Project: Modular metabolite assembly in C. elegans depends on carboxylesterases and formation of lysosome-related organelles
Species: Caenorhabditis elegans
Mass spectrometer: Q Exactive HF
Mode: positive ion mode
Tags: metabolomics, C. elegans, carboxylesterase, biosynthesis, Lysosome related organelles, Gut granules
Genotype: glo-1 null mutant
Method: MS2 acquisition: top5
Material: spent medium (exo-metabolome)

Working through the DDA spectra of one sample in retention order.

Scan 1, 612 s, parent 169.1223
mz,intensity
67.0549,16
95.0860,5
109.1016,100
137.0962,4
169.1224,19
Composition C10H17O2+; not identified further. Confidence 1.00.
Fragment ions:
  67.0549: C5H7+ loss of C5H10O2
  95.0860: C7H11+ loss of C3H6O2
  109.1016: C8H13+ loss of C2H4O2
  137.0962: C9H13O+ loss of CH4O
  169.1224: C10H17O2+ (precursor)

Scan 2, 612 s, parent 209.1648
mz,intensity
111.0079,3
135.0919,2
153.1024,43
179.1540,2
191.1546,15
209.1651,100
Ion formula probably C12H21N2O+. Confidence 0.67.
Fragment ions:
  135.0919: C8H11N2+ loss of C4H10O
  153.1024: C8H13N2O+ loss of C4H8
  191.1546: C12H19N2+ loss of H2O
  209.1651: C12H21N2O+ (precursor)

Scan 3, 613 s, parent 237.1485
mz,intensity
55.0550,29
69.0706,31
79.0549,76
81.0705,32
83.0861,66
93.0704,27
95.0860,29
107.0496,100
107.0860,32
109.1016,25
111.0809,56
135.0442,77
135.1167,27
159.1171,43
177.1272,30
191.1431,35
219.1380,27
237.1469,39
Composition C14H21O3+; not identified further. Confidence 1.00.
Fragment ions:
  55.0550: C4H7+ loss of C10H14O3
  69.0706: C5H9+ loss of C9H12O3
  79.0549: C6H7+ loss of C8H14O3
  81.0705: C6H9+ loss of C8H12O3
  83.0861: C6H11+ loss of C8H10O3
  93.0704: C7H9+ loss of C7H12O3
  95.0860: C7H11+ loss of C7H10O3
  107.0496: C7H7O+ loss of C7H14O2
  107.0860: C8H11+ loss of C6H10O3
  109.1016: C8H13+ loss of C6H8O3
  111.0809: C7H11O+ loss of C7H10O2
  135.0442: C8H7O2+ loss of C6H14O
  135.1167: C10H15+ loss of C4H6O3
  159.1171: C12H15+ loss of C2H6O3
  177.1272: C12H17O+ loss of C2H4O2
  191.1431: C13H19O+ loss of CH2O2
  219.1380: C14H19O2+ loss of H2O
  237.1469: C14H21O3+ (precursor)

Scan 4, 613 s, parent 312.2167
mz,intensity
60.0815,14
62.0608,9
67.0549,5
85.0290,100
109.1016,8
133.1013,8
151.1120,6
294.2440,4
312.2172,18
Level 3: CAR 10:2 | C17H29NO4 | [M+H]+. The chain is known only by its carbons and double bonds.
Fragment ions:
  60.0815: C3H10N+
  62.0608: C2H8NO+
  67.0549: C5H7+
  85.0290: C4H5O2+
  109.1016: C8H13+
  133.1013: C10H13+ loss of C7H17NO4
  151.1120: C10H15O+ loss of C7H15NO3
  312.2172: C17H30NO4+ (precursor)

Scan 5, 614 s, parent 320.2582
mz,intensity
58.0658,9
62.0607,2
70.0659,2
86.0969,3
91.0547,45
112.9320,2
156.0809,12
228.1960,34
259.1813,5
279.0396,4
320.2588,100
Ion C20H34NO2+, likely [M]+ of C20H34NO2; structure open. Confidence 0.91.
Fragment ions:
  58.0658: C3H8N+
  62.0607: C2H8NO+
  70.0659: C4H8N+
  86.0969: C5H12N+
  91.0547: C7H7+
  156.0809: C11H10N+ loss of C9H24O2
  228.1960: C13H26NO2+ loss of C7H8
  320.2588: C20H34NO2+ (precursor)
Ranked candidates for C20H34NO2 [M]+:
  C[N+](C)(CCCCCCCCCCC(=O)O)Cc1ccccc1 (in silico) 0.17
  not listed 0.83

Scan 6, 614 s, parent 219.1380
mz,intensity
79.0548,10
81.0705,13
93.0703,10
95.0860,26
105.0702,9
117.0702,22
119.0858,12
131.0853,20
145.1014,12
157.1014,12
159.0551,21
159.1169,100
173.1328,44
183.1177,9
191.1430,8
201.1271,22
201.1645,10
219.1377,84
Composition C14H19O2+; not identified further. Confidence 1.00.
Fragment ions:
  79.0548: C6H7+ loss of C8H12O2
  81.0705: C6H9+ loss of C8H10O2
  93.0703: C7H9+ loss of C7H10O2
  95.0860: C7H11+ loss of C7H8O2
  105.0702: C8H9+ loss of C6H10O2
  117.0702: C9H9+ loss of C5H10O2
  119.0858: C9H11+ loss of C5H8O2
  131.0853: C10H11+ loss of C4H8O2
  145.1014: C11H13+ loss of C3H6O2
  157.1014: C12H13+ loss of C2H6O2
  159.1169: C12H15+ loss of C2H4O2
  173.1328: C13H17+ loss of CH2O2
  183.1177: C14H15+ loss of 2 H2O
  191.1430: C13H19O+ loss of CO
  219.1377: C14H19O2+ (precursor)

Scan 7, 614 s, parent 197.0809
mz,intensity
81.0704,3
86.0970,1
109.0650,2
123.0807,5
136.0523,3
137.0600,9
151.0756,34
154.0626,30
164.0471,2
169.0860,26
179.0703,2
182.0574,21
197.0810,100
Ion C10H13O4+, likely [M+H]+ of C10H12O4; structure open. Confidence 0.98.
Fragment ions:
  81.0704: C6H9+ loss of C4H4O4
  109.0650: C7H9O+ loss of C3H4O3
  123.0807: C8H11O+ loss of C2H2O3
  137.0600: C8H9O2+ loss of C2H4O2
  151.0756: C9H11O2+ loss of CH2O2
  154.0626: C8H10O3+•
  169.0860: C9H13O3+ loss of CO
  179.0703: C10H11O3+ loss of H2O
  182.0574: C9H10O4+•
  197.0810: C10H13O4+ (precursor)
Ranked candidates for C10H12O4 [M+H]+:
  2,6-dimethoxy-3,5-dimethylcyclohexa-2,5-diene-1,4-dione, COC1=C(C)C(=O)C(C)=C(OC)C1=O 0.07
  Aurantiogliocladin, COC1=C(OC)C(=O)C(C)=C(C)C1=O 0.05
  4,5-dimethoxy-3,6-dimethylcyclohexa-3,5-diene-1,2-dione, COC1=C(C)C(=O)C(=O)C(C)=C1OC 0.04
  not listed 0.84

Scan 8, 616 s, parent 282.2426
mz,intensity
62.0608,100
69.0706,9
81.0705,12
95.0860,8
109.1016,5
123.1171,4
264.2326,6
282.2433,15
N-acylethanolamine; NAE 15:2; C17H31NO2; [M+H]+.
Fragment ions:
  62.0608: C2H8NO+
  69.0706: C5H9+
  81.0705: C6H9+
  95.0860: C7H11+ loss of C10H21NO2
  109.1016: C8H13+ loss of C9H19NO2
  123.1171: C9H15+ loss of C8H17NO2
  264.2326: C17H30NO+ loss of H2O
  282.2433: C17H32NO2+ (precursor)

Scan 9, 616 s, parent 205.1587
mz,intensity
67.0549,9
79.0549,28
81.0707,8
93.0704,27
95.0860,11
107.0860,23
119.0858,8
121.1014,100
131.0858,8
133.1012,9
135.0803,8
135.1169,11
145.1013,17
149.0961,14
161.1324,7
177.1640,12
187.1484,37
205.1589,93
Composition C14H21O+; not identified further. Confidence 1.00.
Fragment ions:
  67.0549: C5H7+ loss of C9H14O
  79.0549: C6H7+ loss of C8H14O
  81.0707: C6H9+ loss of C8H12O
  93.0704: C7H9+ loss of C7H12O
  95.0860: C7H11+ loss of C7H10O
  107.0860: C8H11+ loss of C6H10O
  119.0858: C9H11+ loss of C5H10O
  121.1014: C9H13+ loss of C5H8O
  131.0858: C10H11+ loss of C4H10O
  133.1012: C10H13+ loss of C4H8O
  135.0803: C9H11O+ loss of C5H10
  135.1169: C10H15+ loss of C4H6O
  145.1013: C11H13+ loss of C3H8O
  149.0961: C10H13O+ loss of C4H8
  161.1324: C12H17+ loss of C2H4O
  177.1640: C13H21+ loss of CO
  187.1484: C14H19+ loss of H2O
  205.1589: C14H21O+ (precursor)

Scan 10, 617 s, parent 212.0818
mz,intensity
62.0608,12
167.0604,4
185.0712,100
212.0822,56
Ion C12H10N3O+, likely [M+H]+ of C12H9N3O; structure open. Confidence 0.97.
Fragment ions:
  167.0604: C11H7N2+ loss of CH3NO
  185.0712: C11H9N2O+ loss of HCN
  212.0822: C12H10N3O+ (precursor)
Ranked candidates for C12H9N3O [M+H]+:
  9H-Pyrido[3,4-b]indole-1-carboxamide, NC(=O)c1nccc2c1[nH]c1ccccc12 0.25
  9H-pyrido[3,4-b]indole-3-carboxamide, NC(=O)c1cc2c(cn1)[nH]c1ccccc12 0.12
  not listed 0.63

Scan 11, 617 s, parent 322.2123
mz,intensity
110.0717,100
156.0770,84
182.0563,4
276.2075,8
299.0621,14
Ion C17H28N3O3+, likely [M+H]+ of C17H27N3O3; structure open. Likely class: Carboxylic acids and derivatives. Confidence 0.78.
Fragment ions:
  110.0717: C5H8N3+
  156.0770: C6H10N3O2+ loss of C11H18O
  182.0563: C7H8N3O3+ loss of C10H20
  276.2075: C16H26N3O+ loss of CH2O2

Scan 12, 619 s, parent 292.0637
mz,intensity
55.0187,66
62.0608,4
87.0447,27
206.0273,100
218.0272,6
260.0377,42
Ion C14H14NO4S+, likely [M+H]+ of C14H13NO4S; structure open. Confidence 0.96.
Fragment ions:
  55.0187: C3H3O+
  62.0608: C2H8NO+
  87.0447: C4H7O2+
  206.0273: C10H8NO2S+ loss of C4H6O2
  218.0272: C11H8NO2S+ loss of C3H6O2
Ranked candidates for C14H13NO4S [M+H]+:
  COC(=O)CCSC1=C(N)C(=O)c2ccccc2C1=O (in silico) 0.18
  not listed 0.82

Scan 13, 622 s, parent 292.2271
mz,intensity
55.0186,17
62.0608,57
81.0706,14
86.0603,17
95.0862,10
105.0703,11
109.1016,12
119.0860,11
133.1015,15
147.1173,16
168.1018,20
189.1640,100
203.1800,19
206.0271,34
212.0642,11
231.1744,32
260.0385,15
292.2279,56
Fragments are those of a N-acylethanolamine. Mass fits NAE 16:4, C18H29NO2, as [M+H]+. Double-bond position and branching are not determined.
Fragment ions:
  55.0186: C3H3O+
  62.0608: C2H8NO+
  81.0706: C6H9+
  86.0603: C4H8NO+
  95.0862: C7H11+ loss of C11H19NO2
  105.0703: C8H9+ loss of C10H21NO2
  109.1016: C8H13+ loss of C10H17NO2
  119.0860: C9H11+ loss of C9H19NO2
  133.1015: C10H13+ loss of C8H17NO2
  147.1173: C11H15+ loss of C7H15NO2
  168.1018: C9H14NO2+ loss of C9H16
  189.1640: C14H21+ loss of C4H9NO2
  203.1800: C15H23+ loss of C3H7NO2
  231.1744: C16H23O+ loss of C2H7NO
  292.2279: C18H30NO2+ (precursor)

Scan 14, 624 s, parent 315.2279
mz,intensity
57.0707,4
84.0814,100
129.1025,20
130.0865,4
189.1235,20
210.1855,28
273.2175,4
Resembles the [M+H]+ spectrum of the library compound (CC(=O)NC(CCCCNC1CCCC1)C(=O)O, m/z 257.1860); the precursor differs by +C3H6O. Likely C16H30N2O4, observed as [M+H]+. The scaffold is a hypothesis.
Fragment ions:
  84.0814: C5H10N+
  129.1025: C6H13N2O+ loss of C10H18O3
  130.0865: C6H12NO2+ loss of C10H19NO2
  189.1235: C8H17N2O3+ loss of C8H14O
  210.1855: C13H24NO+ loss of C3H7NO3
  273.2175: C14H29N2O3+ loss of C2H2O

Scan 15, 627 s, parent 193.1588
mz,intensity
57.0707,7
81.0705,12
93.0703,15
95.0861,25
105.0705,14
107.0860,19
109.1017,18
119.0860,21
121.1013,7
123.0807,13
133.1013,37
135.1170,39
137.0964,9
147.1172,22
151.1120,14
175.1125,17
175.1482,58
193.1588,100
Composition C13H21O+; not identified further. Confidence 1.00.
Fragment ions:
  57.0707: C4H9+ loss of C9H12O
  81.0705: C6H9+ loss of C7H12O
  93.0703: C7H9+ loss of C6H12O
  95.0861: C7H11+ loss of C6H10O
  105.0705: C8H9+ loss of C5H12O
  107.0860: C8H11+ loss of C5H10O
  109.1017: C8H13+ loss of C5H8O
  119.0860: C9H11+ loss of C4H10O
  121.1013: C9H13+ loss of C4H8O
  123.0807: C8H11O+ loss of C5H10
  133.1013: C10H13+ loss of C3H8O
  135.1170: C10H15+ loss of C3H6O
  137.0964: C9H13O+ loss of C4H8
  147.1172: C11H15+ loss of C2H6O
  151.1120: C10H15O+ loss of C3H6
  175.1482: C13H19+ loss of H2O
  193.1588: C13H21O+ (precursor)
Ranked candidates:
  Ionone, CC(=O)C=CC1C(C)=CCCC1(C)C as [M+H]+ 0.07
  4-(6,6-dimethyl-2-bicyclo[3.1.1]hept-2-enyl)butan-2-one, CC(=O)CCC1=CCC2CC1C2(C)C as [M+H]+ 0.03
  C=C1CCC(O)C(C)(C)C1CCC(C)=O as [M+H-H2O]+ 0.03
  not listed 0.87

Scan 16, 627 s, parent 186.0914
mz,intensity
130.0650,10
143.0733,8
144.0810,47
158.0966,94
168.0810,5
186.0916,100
Composition C12H12NO+; not identified further. Confidence 1.00.
Fragment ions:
  130.0650: C9H8N+ loss of C3H4O
  144.0810: C10H10N+ loss of C2H2O
  158.0966: C11H12N+ loss of CO
  168.0810: C12H10N+ loss of H2O
  186.0916: C12H12NO+ (precursor)

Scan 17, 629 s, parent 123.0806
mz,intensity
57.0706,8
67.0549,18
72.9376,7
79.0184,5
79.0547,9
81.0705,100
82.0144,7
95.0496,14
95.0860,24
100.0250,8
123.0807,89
Ion C8H11O+, likely [M+H]+ of C8H10O; structure open. Confidence 0.96.
Fragment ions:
  57.0706: C4H9+ loss of C4H2O
  67.0549: C5H7+ loss of C3H4O
  79.0184: C5H3O+ loss of C3H8
  79.0547: C6H7+ loss of C2H4O
  81.0705: C6H9+ loss of C2H2O
  95.0496: C6H7O+ loss of C2H4
  95.0860: C7H11+ loss of CO
  123.0807: C8H11O+ (precursor)
Ranked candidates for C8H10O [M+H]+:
  4-Ethylphenol, CCc1ccc(O)cc1 0.03
  1-Phenylethanol, CC(O)c1ccccc1 0.03
  2-Ethylphenol, CCc1ccccc1O 0.03
  2-Methylbenzyl alcohol, Cc1ccccc1CO 0.03
  not listed 0.88

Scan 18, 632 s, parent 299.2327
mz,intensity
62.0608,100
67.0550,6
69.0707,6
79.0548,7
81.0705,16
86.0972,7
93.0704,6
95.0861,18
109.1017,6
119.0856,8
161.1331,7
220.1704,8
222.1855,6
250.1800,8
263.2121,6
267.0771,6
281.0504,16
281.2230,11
Ion formula probably C16H31N2O3+. Another ion of the same compound would help confirm this. Confidence 0.64.
Fragment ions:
  62.0608: C2H8NO+
  67.0550: C5H7+
  69.0707: C5H9+
  79.0548: C6H7+
  81.0705: C6H9+
  86.0972: C5H12N+
  93.0704: C7H9+
  95.0861: C7H11+
  109.1017: C8H13+ loss of C8H18N2O3
  119.0856: C9H11+ loss of C7H20N2O3
  161.1331: C12H17+ loss of C4H14N2O3
  220.1704: C14H22NO+ loss of C2H9NO2
  222.1855: C14H24NO+ loss of C2H7NO2
  263.2121: C16H27N2O+ loss of 2 H2O
  281.2230: C16H29N2O2+ loss of H2O

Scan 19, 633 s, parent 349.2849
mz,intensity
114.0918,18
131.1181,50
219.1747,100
Ion C21H37N2O2+, likely [M+H]+ of C21H36N2O2; structure open. Confidence 0.99.
Fragment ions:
  114.0918: C6H12NO+
  131.1181: C6H15N2O+
  219.1747: C15H23O+ loss of C6H14N2O
Ranked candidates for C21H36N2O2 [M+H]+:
  CC(=O)NCCCCNCc1cc(C(C)(C)C)c(O)c(C(C)(C)C)c1 (in silico) 0.17
  not listed 0.83

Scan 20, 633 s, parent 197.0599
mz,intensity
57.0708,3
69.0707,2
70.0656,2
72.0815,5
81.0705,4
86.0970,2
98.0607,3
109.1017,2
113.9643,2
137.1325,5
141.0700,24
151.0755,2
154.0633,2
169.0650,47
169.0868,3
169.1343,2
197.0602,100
Composition C13H9O2+; not identified further. Another ion of the same compound would help confirm this. Confidence 0.94.
Fragment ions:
  141.0700: C11H9+ loss of C2O2
  169.0650: C12H9O+ loss of CO
  197.0602: C13H9O2+ (precursor)
